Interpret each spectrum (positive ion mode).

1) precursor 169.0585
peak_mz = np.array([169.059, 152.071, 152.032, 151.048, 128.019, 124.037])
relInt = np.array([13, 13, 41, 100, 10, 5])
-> [M+Na]+ of C5H10N2O3: Glutamine, NC(=O)CCC(N)C(=O)O. Class: Carboxylic acids and derivatives. (p = 0.92). Elutes at 0.7 min.
Annotated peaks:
- 169.059 C5H10N2NaO3+ precursor
- 152.032 C5H7NNaO3+ loss of NH3
- 151.048 C5H8N2NaO2+ loss of H2O
- 124.037 C4H7NNaO2+ loss of CH3NO
Ranked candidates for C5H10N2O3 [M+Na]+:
- 0.92 Glutamine, NC(=O)CCC(N)C(=O)O
- 0.08 none of these

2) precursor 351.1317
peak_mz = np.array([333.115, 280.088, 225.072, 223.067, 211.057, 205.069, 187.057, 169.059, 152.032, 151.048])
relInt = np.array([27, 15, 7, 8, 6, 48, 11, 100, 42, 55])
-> No annotation. Elutes at 0.7 min.

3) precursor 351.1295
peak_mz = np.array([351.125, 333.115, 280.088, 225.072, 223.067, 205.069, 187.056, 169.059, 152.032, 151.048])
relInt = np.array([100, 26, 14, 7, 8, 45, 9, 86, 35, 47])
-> Not annotated. Elutes at 0.7 min.

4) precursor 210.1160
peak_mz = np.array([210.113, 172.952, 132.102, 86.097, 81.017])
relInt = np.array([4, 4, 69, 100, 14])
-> C8H20NO3S+ fits the precursor and fragments; [M+H]+ of C8H19NO3S. Structure not assigned. Elutes at 0.8 min.
Annotated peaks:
- 132.102 C6H14NO2+ loss of C2H6OS
- 86.097 C5H12N+

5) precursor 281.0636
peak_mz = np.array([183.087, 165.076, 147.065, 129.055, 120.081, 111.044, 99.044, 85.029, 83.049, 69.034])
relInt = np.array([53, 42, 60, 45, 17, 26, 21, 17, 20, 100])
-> Precursor ion composition C6H18O10P+; no structure assigned. Elutes at 0.8 min.
Annotated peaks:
- 183.087 C6H15O6+ loss of H3PO4
- 147.065 C6H11O4+
- 129.055 C6H9O3+
- 111.044 C6H7O2+
- 99.044 C5H7O2+
- 85.029 C4H5O2+
- 83.049 C5H7O+
- 69.034 C4H5O+

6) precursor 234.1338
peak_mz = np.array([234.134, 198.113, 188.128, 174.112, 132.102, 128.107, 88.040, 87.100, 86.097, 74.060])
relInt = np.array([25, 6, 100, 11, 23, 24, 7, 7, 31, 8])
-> Likely formula C10H19NO5 ([M+H]+, ion C10H20NO5+). Class: Carboxylic acids and derivatives. (p = 0.94). Elutes at 0.9 min.
Annotated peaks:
- 234.134 C10H20NO5+ precursor
- 198.113 C10H16NO3+ loss of 2 H2O
- 188.128 C9H18NO3+ loss of CH2O2
- 174.112 C8H16NO3+ loss of C2H4O2
- 132.102 C6H14NO2+
- 128.107 C7H14NO+
- 88.040 C3H6NO2+
- 86.097 C5H12N+
- 74.060 C3H8NO+
Ranked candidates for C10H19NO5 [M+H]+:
- 0.16 CC(C)CC(NCC(O)CC(=O)O)C(=O)O (in silico)
- 0.11 CC(C)CC(NCCC(O)C(=O)O)C(=O)O
- 0.73 none of these

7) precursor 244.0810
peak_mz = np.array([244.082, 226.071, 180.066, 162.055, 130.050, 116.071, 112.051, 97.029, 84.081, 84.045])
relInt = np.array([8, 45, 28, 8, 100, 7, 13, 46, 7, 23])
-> Likely formula C10H13NO6 ([M+H]+, ion C10H14NO6+). Class: Carboxylic acids and derivatives. (p = 0.95). Elutes at 0.9 min.
Annotated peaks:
- 244.082 C10H14NO6+ precursor
- 226.071 C10H12NO5+ loss of H2O
- 180.066 C9H10NO3+ loss of CH2O2 + H2O
- 162.055 C9H8NO2+ loss of CH6O4
- 130.050 C5H8NO3+
- 116.071 C5H10NO2+
- 97.029 C5H5O2+
- 84.081 C5H10N+
- 84.045 C4H6NO+

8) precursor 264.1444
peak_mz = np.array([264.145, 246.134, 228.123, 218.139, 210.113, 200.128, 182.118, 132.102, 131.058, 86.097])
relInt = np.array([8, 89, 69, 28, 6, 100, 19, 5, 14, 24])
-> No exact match. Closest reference: a known compound, CC(C)CC(NC(C=O)C(O)C(O)C(O)CO)C(=O)O ([M+H]+ 294.1547), shifted by -30.0106 (-CH2O). 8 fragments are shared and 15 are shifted. Formula C11H21NO6, [M+H]+. The link is tentative. Elutes at 0.9 min.
Annotated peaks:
- 264.145 C11H22NO6+ precursor
- 246.134 C11H20NO5+ loss of H2O
- 228.123 C11H18NO4+ loss of 2 H2O
- 218.139 C10H20NO4+ loss of CH2O2
- 210.113 C11H16NO3+ loss of 3 H2O
- 200.128 C10H18NO3+ loss of CH2O2 + H2O
- 182.118 C10H16NO2+ loss of CH6O4
- 132.102 C6H14NO2+
- 86.097 C5H12N+

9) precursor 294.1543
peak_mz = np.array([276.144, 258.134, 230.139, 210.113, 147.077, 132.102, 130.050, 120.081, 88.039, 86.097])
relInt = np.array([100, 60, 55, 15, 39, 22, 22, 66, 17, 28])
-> Likely formula C12H23NO7 ([M+H]+, ion C12H24NO7+). Class: Carboxylic acids and derivatives. (p = 0.91). Elutes at 0.9 min.
Annotated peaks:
- 276.144 C12H22NO6+ loss of H2O
- 258.134 C12H20NO5+ loss of 2 H2O
- 230.139 C11H20NO4+ loss of CH2O2 + H2O
- 210.113 C11H16NO3+ loss of CH8O4
- 132.102 C6H14NO2+
- 130.050 C5H8NO3+
- 120.081 C8H10N+
- 88.039 C3H6NO2+
- 86.097 C5H12N+
Ranked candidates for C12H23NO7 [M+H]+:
- 0.07 CC(C)CC(NC(C=O)C(O)C(O)C(O)CO)C(=O)O
- 0.06 CC(C)CC(NCC(=O)C(O)C(O)C(O)CO)C(=O)O
- 0.87 none of these

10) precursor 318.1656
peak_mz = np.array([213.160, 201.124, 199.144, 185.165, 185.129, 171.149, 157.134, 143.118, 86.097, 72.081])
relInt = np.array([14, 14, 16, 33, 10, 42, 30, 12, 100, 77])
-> Likely formula C13H23N3O6 ([M+H]+, ion C13H24N3O6+). (p = 0.98). Elutes at 0.9 min.
Annotated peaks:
- 213.160 C11H21N2O2+
- 201.124 C9H17N2O3+
- 199.144 C10H19N2O2+
- 185.165 C10H21N2O+
- 185.129 C9H17N2O2+
- 171.149 C9H19N2O+
- 157.134 C8H17N2O+
- 143.118 C7H15N2O+
- 86.097 C5H12N+
- 72.081 C4H10N+
Ranked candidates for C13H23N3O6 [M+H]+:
- 0.09 Ala-Val-Glu, CC(N)C(=O)NC(C(=O)NC(CCC(=O)O)C(=O)O)C(C)C
- 0.07 Val-Ala-Glu, CC(NC(=O)C(N)C(C)C)C(=O)NC(CCC(=O)O)C(=O)O
- 0.03 Gly-Ile-Glu, CCC(C)C(NC(=O)CN)C(=O)NC(CCC(=O)O)C(=O)O
- 0.81 none of these

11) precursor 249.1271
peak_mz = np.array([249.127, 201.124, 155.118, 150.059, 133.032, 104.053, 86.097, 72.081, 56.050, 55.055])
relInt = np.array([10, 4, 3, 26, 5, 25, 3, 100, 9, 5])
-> Level 2: C10H20N2O3S | [M+H]+ | CSCCC(NC(=O)C(N)C(C)C)C(=O)O. (Organic acids and derivatives / Carboxylic acids and derivatives). Elutes at 1.0 min.
Annotated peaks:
- 249.127 C10H21N2O3S+ precursor
- 201.124 C9H17N2O3+ loss of CH4S
- 155.118 C8H15N2O+ loss of C2H6O2S
- 150.059 C5H12NO2S+ (piece *NC(CCSC)C(=O)O)
- 133.032 C5H9O2S+ (piece *C(CCSC)C(=O)O)
- 104.053 C4H10NS+
- 86.097 C5H12N+
- 72.081 C4H10N+ valine immonium
- 56.050 C3H6N+
- 55.055 C4H7+

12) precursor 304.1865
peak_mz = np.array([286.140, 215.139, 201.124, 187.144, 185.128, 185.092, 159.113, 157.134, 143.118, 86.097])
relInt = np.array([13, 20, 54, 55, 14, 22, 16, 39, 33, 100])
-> Likely formula C13H25N3O5 ([M+H]+, ion C13H26N3O5+). Class: Polypeptides. (p = 0.97). Elutes at 1.0 min.
Annotated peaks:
- 215.139 C10H19N2O3+ loss of C3H7NO2
- 201.124 C9H17N2O3+
- 187.144 C9H19N2O2+
- 185.128 C9H17N2O2+
- 185.092 C8H13N2O3+
- 159.113 C7H15N2O2+
- 157.134 C8H17N2O+
- 143.118 C7H15N2O+
- 86.097 C5H12N+

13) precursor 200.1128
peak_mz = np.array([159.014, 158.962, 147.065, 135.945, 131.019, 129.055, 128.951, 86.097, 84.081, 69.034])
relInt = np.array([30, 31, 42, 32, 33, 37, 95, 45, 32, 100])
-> Composition C6H18NO6+; not identified further. (p = 1.00). Elutes at 1.0 min.
Annotated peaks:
- 147.065 C6H11O4+ loss of 2 H2O + NH3
- 129.055 C6H9O3+ loss of H9NO3
- 69.034 C4H5O+

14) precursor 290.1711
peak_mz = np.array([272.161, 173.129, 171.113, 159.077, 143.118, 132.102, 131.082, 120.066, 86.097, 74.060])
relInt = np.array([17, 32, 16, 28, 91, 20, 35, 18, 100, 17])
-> Likely formula C12H23N3O5 ([M+H]+, ion C12H24N3O5+). (p = 1.00). Elutes at 1.1 min.
Annotated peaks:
- 272.161 C12H22N3O4+ loss of H2O
- 173.129 C8H17N2O2+
- 171.113 C8H15N2O2+
- 159.077 C6H11N2O3+
- 143.118 C7H15N2O+
- 132.102 C6H14NO2+
- 131.082 C5H11N2O2+
- 120.066 C4H10NO3+
- 86.097 C5H12N+
- 74.060 C3H8NO+

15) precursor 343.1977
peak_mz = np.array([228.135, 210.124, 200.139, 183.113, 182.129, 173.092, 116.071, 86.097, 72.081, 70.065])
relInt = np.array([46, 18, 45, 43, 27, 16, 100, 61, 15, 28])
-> Likely formula C15H26N4O5 ([M+H]+, ion C15H27N4O5+). Class: Polypeptides. (p = 0.94). Elutes at 1.1 min.
Annotated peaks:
- 228.135 C10H18N3O3+
- 210.124 C10H16N3O2+
- 200.139 C9H18N3O2+
- 183.113 C9H15N2O2+
- 182.129 C9H16N3O+
- 173.092 C7H13N2O3+
- 116.071 C5H10NO2+
- 86.097 C5H12N+
- 72.081 C4H10N+
- 70.065 C4H8N+
Ranked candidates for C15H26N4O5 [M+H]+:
- 0.53 Leu-Asn-Pro, CC(C)CC(N)C(=O)NC(CC(N)=O)C(=O)N1CCCC1C(=O)O
- 0.08 Ile-Asn-Pro, CCC(C)C(N)C(=O)NC(CC(N)=O)C(=O)N1CCCC1C(=O)O
- 0.39 none of these

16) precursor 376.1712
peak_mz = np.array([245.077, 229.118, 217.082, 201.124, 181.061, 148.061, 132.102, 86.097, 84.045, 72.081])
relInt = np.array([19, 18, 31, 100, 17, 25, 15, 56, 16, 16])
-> Likely formula C15H25N3O8 ([M+H]+, ion C15H26N3O8+). (p = 0.92). Elutes at 1.1 min.
Annotated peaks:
- 245.077 C9H13N2O6+
- 229.118 C10H17N2O4+
- 217.082 C8H13N2O5+
- 201.124 C9H17N2O3+
- 181.061 C8H9N2O3+
- 148.061 C5H10NO4+
- 132.102 C6H14NO2+
- 86.097 C5H12N+
- 84.045 C4H6NO+
- 72.081 C4H10N+
Ranked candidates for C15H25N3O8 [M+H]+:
- 0.07 Asp-Ile-Glu, CCC(C)C(NC(=O)C(N)CC(=O)O)C(=O)NC(CCC(=O)O)C(=O)O
- 0.05 Asp-Leu-Glu, CC(C)CC(NC(=O)C(N)CC(=O)O)C(=O)NC(CCC(=O)O)C(=O)O
- 0.88 none of these

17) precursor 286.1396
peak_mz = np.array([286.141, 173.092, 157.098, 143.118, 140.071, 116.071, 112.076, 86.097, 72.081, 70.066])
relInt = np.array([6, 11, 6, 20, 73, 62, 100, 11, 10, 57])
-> Likely formula C12H19N3O5 ([M+H]+, ion C12H20N3O5+). Class: Carboxylic acids and derivatives. (p = 0.95). Elutes at 1.2 min.
Annotated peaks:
- 286.141 C12H20N3O5+ precursor
- 173.092 C7H13N2O3+
- 157.098 C7H13N2O2+
- 143.118 C7H15N2O+
- 140.071 C7H10NO2+
- 116.071 C5H10NO2+
- 112.076 C6H10NO+
- 86.097 C5H12N+
- 72.081 C4H10N+
- 70.066 C4H8N+
Ranked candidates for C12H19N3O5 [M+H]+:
- 0.15 CC(=O)N1CCCC1C(=O)NC(CCC(N)=O)C(=O)O (in silico)
- 0.85 none of these

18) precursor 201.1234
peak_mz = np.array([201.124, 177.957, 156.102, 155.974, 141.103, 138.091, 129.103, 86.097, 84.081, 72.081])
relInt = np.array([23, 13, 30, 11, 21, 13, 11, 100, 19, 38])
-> Composition C9H17N2O3+; not identified further. (p = 0.93). Elutes at 1.2 min.
Annotated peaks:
- 201.124 C9H17N2O3+ precursor
- 156.102 C8H14NO2+ loss of CH3NO
- 141.103 C7H13N2O+ loss of C2H4O2
- 138.091 C8H12NO+ loss of CH5NO2
- 129.103 C6H13N2O+ loss of C3H4O2
- 86.097 C5H12N+
- 84.081 C5H10N+
- 72.081 C4H10N+

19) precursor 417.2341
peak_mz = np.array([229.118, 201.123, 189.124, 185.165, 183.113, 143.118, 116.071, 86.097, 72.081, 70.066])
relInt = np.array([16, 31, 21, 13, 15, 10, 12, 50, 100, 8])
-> Likely formula C18H32N4O7 ([M+H]+, ion C18H33N4O7+). (p = 0.95). Elutes at 1.2 min.
Annotated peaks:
- 229.118 C10H17N2O4+
- 201.123 C9H17N2O3+
- 189.124 C8H17N2O3+
- 185.165 C10H21N2O+
- 183.113 C9H15N2O2+
- 143.118 C7H15N2O+
- 116.071 C5H10NO2+
- 86.097 C5H12N+
- 72.081 C4H10N+
- 70.066 C4H8N+

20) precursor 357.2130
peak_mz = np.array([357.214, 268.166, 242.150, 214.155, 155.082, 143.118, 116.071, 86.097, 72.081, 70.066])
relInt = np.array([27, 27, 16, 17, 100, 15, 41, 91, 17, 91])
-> Likely formula C16H28N4O5 ([M+H]+, ion C16H29N4O5+). Class: Polypeptides. (p = 0.95). Elutes at 1.3 min.
Annotated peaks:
- 357.214 C16H29N4O5+ precursor
- 268.166 C13H22N3O3+ loss of C3H7NO2
- 242.150 C11H20N3O3+
- 214.155 C10H20N3O2+
- 155.082 C7H11N2O2+
- 143.118 C7H15N2O+
- 116.071 C5H10NO2+
- 86.097 C5H12N+
- 72.081 C4H10N+
- 70.066 C4H8N+
Ranked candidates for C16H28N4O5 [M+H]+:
- 0.08 CCC(C)C(NC(=O)CNC(=O)C1CCCN1)C(=O)NC(C)C(=O)O (in silico)
- 0.03 CC(C)CC(NC(=O)CNC(=O)C1CCCN1)C(=O)NC(C)C(=O)O (in silico)
- 0.89 none of these

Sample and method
Acquired on: Q Exactive
Material: Lettuce
Method: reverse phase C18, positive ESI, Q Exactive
Extract: methanol-water 1:1
Study: Burger ingredients common human diet
Accession: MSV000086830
